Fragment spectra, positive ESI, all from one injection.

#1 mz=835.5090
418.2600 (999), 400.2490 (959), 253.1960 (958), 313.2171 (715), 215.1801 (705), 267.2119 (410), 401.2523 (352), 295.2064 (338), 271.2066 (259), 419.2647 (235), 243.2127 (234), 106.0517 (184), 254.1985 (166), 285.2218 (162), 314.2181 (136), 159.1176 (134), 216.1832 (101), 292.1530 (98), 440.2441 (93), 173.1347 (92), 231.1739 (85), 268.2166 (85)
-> No confident match or formula. RT 5.0 min.

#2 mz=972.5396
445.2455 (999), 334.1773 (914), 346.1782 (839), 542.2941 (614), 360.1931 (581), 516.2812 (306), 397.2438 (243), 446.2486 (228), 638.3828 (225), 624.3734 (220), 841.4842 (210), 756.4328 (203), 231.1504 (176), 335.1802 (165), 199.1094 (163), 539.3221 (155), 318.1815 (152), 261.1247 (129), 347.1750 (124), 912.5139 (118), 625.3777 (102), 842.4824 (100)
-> No annotation. RT 5.3 min.

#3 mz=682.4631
210.1496 (999, C12H20NO2+), 228.1604 (783, C12H22NO3+), 328.2120 (382), 200.1649 (294, C11H22NO2+), 555.3632 (212), 100.1128 (207, C6H14N+), 211.1532 (166), 455.3106 (164), 229.1628 (94), 329.2186 (82), 556.3686 (76), 682.4648 (63, C36H64N3O9+ precursor), 679.4175 (62), 209.0793 (60), 137.0585 (46), 428.2661 (45, C22H38NO7+), 123.0405 (41)
-> Putatively Enniatin A (C36H63N3O9, [M+H]+): CCC(C)C1C(=O)OC(C(C)C)C(=O)N(C)C(C(C)CC)C(=O)OC(C(C)C)C(=O)N(C)C(C(C)CC)C(=O)OC(C(C)C)C(=O)N1C A positional isomer or stereoisomer could give the same spectrum. (Organic acids and derivatives > Peptidomimetics). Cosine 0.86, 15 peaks. RT 6.0 min.

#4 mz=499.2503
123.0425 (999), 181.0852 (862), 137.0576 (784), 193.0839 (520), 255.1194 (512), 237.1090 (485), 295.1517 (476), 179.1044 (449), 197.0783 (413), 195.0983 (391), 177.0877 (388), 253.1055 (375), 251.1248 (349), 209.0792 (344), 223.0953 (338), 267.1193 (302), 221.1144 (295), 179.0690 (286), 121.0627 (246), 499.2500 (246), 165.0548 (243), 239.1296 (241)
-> Unknown. RT 7.9 min.

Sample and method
Source: Ochroconis constricta
Mass spectrometer: impact HD
Preparation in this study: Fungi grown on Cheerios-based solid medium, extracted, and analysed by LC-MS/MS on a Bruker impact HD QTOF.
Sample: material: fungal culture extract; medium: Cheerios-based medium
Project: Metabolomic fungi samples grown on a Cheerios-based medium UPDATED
Tags: Metabolomic, fungi, Microbes, Cheerios
